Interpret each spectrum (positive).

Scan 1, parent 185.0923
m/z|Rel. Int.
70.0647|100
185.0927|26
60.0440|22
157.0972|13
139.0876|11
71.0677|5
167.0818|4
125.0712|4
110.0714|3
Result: Ion formula C8H13N2O3+; adduct and structure open. Likely class: Carboxylic acids and derivatives. Elutes at 2.6 min.
Chance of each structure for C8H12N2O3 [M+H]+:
  O=C1NC(CO)C(=O)N2CCCC12, p=0.47
  other, p=0.53
Peak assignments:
  60.0440: C2H6NO+
  70.0647: C4H8N+
  139.0876: C7H11N2O+ loss of CH2O2
  157.0972: C7H13N2O2+ loss of CO
  167.0818: C8H11N2O2+ loss of H2O
  185.0927: C8H13N2O3+ precursor

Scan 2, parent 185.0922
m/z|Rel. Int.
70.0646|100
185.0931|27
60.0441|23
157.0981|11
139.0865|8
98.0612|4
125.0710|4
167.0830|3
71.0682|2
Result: Ion formula C8H13N2O3+; adduct and structure open. Likely class: Carboxylic acids and derivatives. Elutes at 2.6 min.
Chance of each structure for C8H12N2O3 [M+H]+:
  O=C1NC(CO)C(=O)N2CCCC12, p=0.47
  other, p=0.53
Peak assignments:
  60.0441: C2H6NO+
  70.0646: C4H8N+
  139.0865: C7H11N2O+ loss of CH2O2
  157.0981: C7H13N2O2+ loss of CO
  185.0931: C8H13N2O3+ precursor

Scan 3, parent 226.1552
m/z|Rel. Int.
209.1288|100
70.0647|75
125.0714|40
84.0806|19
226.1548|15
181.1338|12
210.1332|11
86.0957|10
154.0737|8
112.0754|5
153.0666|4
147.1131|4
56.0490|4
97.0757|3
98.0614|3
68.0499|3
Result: Likely formula C11H19N3O2 ([M+H]+, ion C11H20N3O2+). Likely class: Carboxylic acids and derivatives. Elutes at 2.6 min.
Chance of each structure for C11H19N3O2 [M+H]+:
  NCCCCC1NC(=O)C2CCCN2C1=O, p=0.30
  other, p=0.70
Peak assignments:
  70.0647: C4H8N+
  84.0806: C5H10N+
  86.0957: C5H12N+
  112.0754: C6H10NO+
  125.0714: C6H9N2O+
  147.1131: C6H15N2O2+ loss of C5H5N
  153.0666: C7H9N2O2+ loss of C4H11N
  181.1338: C10H17N2O+ loss of CH3NO
  209.1288: C11H17N2O2+ loss of NH3
  226.1548: C11H20N3O2+ precursor

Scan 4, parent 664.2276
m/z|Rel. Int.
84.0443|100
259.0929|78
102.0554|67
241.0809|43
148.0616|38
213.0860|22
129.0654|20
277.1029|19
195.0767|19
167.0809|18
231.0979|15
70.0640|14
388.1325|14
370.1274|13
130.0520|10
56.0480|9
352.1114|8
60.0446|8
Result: Likely formula C25H37N5O16 ([M+H]+, ion C25H38N5O16+). Elutes at 2.6 min.
Chance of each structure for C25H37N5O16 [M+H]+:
  NC(CCC(=O)O)C(=O)NC(CCC(=O)O)C(=O)NC(CCC(=O)O)C(=O)NC(CCC(=O)O)C(=O)NC(CCC(=O)O)C(=O)O (in silico), p=0.12
  other, p=0.88
Peak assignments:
  60.0446: C2H6NO+
  84.0443: C4H6NO+
  102.0554: C4H8NO2+
  129.0654: C5H9N2O2+
  130.0520: C8H6N2+•
  167.0809: C8H11N2O2+
  195.0767: C9H11N2O3+
  213.0860: C7H11N5O3+•
  231.0979: C9H15N2O5+
  241.0809: C8H11N5O4+•
  259.0929: C10H15N2O6+
  277.1029: C10H17N2O7+
  352.1114: C10H18N5O9+
  370.1274: C17H22O9+•
  388.1325: C10H22N5O11+

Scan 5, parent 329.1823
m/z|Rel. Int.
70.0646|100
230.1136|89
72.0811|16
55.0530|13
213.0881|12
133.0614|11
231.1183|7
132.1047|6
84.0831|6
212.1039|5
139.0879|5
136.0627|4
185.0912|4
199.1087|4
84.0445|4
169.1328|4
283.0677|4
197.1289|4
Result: Likely formula C14H24N4O5 ([M+H]+, ion C14H25N4O5+). Elutes at 2.5 min.
Chance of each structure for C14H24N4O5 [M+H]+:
  Val-Pro-Asn, CC(C)C(N)C(=O)N1CCCC1C(=O)NC(CC(N)=O)C(=O)O, p=0.59
  other, p=0.41
Peak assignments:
  70.0646: C4H8N+
  72.0811: C4H10N+
  84.0445: C4H6NO+
  133.0614: C4H9N2O3+
  169.1328: C9H17N2O+
  199.1087: C9H15N2O3+
  212.1039: C9H14N3O3+
  213.0881: C9H13N2O4+
  230.1136: C9H16N3O4+ loss of C5H9NO

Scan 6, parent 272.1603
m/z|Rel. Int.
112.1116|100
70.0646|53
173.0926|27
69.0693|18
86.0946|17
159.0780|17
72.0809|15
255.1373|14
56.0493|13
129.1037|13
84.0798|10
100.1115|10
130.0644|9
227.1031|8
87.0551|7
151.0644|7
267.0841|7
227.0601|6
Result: Ion formula C12H22N3O4+; adduct and structure open. Likely class: Carboxylic acids and derivatives. Elutes at 2.6 min.
Chance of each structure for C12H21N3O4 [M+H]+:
  Val-Pro-Gly, CC(C)C(N)C(=O)N1CCCC1C(=O)NCC(=O)O, p=0.18
  CCC1(C(=O)NC(CC(N)=O)C(=O)O)CCCNC1, p=0.03
  other, p=0.79
Peak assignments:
  56.0493: C3H6N+
  69.0693: C5H9+
  70.0646: C4H8N+
  72.0809: C4H10N+
  87.0551: C3H7N2O+
  100.1115: C6H14N+
  112.1116: C7H14N+
  130.0644: C9H8N+
  173.0926: C7H13N2O3+ loss of C5H9NO
  227.1031: C10H15N2O4+ loss of C2H7N

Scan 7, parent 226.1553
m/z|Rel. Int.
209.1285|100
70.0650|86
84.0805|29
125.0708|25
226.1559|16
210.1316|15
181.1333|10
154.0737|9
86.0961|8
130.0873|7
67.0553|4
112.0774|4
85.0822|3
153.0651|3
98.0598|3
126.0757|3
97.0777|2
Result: Likely formula C11H19N3O2 ([M+H]+, ion C11H20N3O2+). Likely class: Carboxylic acids and derivatives. Elutes at 2.6 min.
Chance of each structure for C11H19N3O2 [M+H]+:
  NCCCCC1NC(=O)C2CCCN2C1=O, p=0.30
  other, p=0.70
Peak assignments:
  67.0553: C5H7+
  70.0650: C4H8N+
  84.0805: C5H10N+
  86.0961: C5H12N+
  125.0708: C6H9N2O+
  130.0873: C6H12NO2+ loss of C5H8N2
  181.1333: C10H17N2O+ loss of CH3NO
  209.1285: C11H17N2O2+ loss of NH3
  226.1559: C11H20N3O2+ precursor

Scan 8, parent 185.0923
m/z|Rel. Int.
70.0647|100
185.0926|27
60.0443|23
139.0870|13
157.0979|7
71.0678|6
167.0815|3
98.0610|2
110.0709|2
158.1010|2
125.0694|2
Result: Ion formula C8H13N2O3+; adduct and structure open. Likely class: Carboxylic acids and derivatives. Elutes at 2.6 min.
Chance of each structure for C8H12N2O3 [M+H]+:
  O=C1NC(CO)C(=O)N2CCCC12, p=0.47
  other, p=0.53
Peak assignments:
  60.0443: C2H6NO+
  70.0647: C4H8N+
  139.0870: C7H11N2O+ loss of CH2O2
  157.0979: C7H13N2O2+ loss of CO
  185.0926: C8H13N2O3+ precursor

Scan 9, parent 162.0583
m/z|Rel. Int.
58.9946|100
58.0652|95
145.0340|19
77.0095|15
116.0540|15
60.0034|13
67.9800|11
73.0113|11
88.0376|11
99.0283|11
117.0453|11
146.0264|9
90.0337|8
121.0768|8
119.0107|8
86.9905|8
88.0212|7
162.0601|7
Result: Likely formula C6H11NO2S ([M+H]+, ion C6H12NO2S+). Elutes at 2.6 min.
Chance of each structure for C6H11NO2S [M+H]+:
  CC1(C)NC(C(=O)O)CS1, p=0.29
  2-ethyl-1,3-thiazolidine-4-carboxylic acid, CCC1NC(C(=O)O)CS1, p=0.24
  6-methylthiomorpholine-3-carboxylic acid, CC1CNC(C(=O)O)CS1, p=0.04
  other, p=0.43
Peak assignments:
  58.0652: C3H8N+
  58.9946: C2H3S+
  73.0113: C3H5S+ loss of C3H7NO2
  86.9905: C3H3OS+ loss of C3H9NO
  88.0212: C3H6NS+ loss of C3H6O2
  90.0337: C6H4N+ loss of H8O2S
  146.0264: C5H8NO2S+ loss of CH4
  162.0601: C6H12NO2S+ precursor

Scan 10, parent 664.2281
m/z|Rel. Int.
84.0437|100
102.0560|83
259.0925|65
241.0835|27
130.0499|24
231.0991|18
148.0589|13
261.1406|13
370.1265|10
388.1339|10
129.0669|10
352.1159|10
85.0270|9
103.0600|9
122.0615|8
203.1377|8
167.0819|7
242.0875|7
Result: Likely formula C25H37N5O16 ([M+H]+, ion C25H38N5O16+). Elutes at 2.6 min.
Chance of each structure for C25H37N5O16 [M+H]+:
  NC(CCC(=O)O)C(=O)NC(CCC(=O)O)C(=O)NC(CCC(=O)O)C(=O)NC(CCC(=O)O)C(=O)NC(CCC(=O)O)C(=O)O (in silico), p=0.12
  other, p=0.88
Peak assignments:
  84.0437: C4H6NO+
  102.0560: C4H8NO2+
  129.0669: C5H9N2O2+
  130.0499: C5H8NO3+
  167.0819: C8H11N2O2+
  259.0925: C10H15N2O6+
  370.1265: C17H22O9+•

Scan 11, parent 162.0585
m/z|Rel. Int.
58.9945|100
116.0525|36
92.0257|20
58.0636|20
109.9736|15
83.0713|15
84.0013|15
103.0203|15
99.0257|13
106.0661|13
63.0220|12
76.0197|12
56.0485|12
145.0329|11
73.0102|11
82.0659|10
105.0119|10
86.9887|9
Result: Likely formula C6H11NO2S ([M+H]+, ion C6H12NO2S+). Likely class: Carboxylic acids and derivatives. Elutes at 2.5 min.
Chance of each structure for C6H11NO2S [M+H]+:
  2-(prop-1-en-2-ylamino)-3-sulfanylpropanoic acid, C=C(C)NC(CS)C(=O)O, p=0.35
  CC1(C)NC(C(=O)O)CS1, p=0.20
  5,5-Dimethyl-1,3-thiazolane-4-carboxylic acid, CC1(C)SCNC1C(=O)O, p=0.06
  other, p=0.39
Peak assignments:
  58.9945: C2H3S+
  73.0102: C3H5S+ loss of C3H7NO2
  82.0659: C5H8N+ loss of CH4O2S
  99.0257: C5H7S+ loss of CH5NO2
  116.0525: C5H10NS+ loss of CH2O2
  145.0329: C6H9O2S+ loss of NH3

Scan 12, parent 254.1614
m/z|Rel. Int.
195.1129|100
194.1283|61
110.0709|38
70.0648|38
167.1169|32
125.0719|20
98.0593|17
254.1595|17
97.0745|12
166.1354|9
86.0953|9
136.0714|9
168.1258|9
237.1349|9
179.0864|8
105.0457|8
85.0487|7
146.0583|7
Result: Likely formula C11H19N5O2 ([M+H]+, ion C11H20N5O2+). Likely class: Carboxylic acids and derivatives. Elutes at 2.5 min.
Chance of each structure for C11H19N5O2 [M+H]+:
  Verpacamide A, NC(N)=NCCCC1NC(=O)C2CCCN2C1=O, p=0.62
  other, p=0.38
Peak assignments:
  70.0648: C4H8N+
  105.0457: C6H5N2+
  110.0709: C5H8N3+
  125.0719: C6H9N2O+
  167.1169: C7H13N5+•
  194.1283: C10H16N3O+ loss of CH4N2O
  195.1129: C10H15N2O2+ loss of CH5N3
  237.1349: C11H17N4O2+ loss of NH3
  254.1595: C11H20N5O2+ precursor

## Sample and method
Organism or sample type: Pseudomonas aeruginosa
Instrument: timsTOF Pro
Extract: methanol
Time: grown to OD600 about 2
Strain: isolate MHH17704
Medium: LB medium
Method: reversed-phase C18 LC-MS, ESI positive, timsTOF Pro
Material: bacterial cell pellet
Data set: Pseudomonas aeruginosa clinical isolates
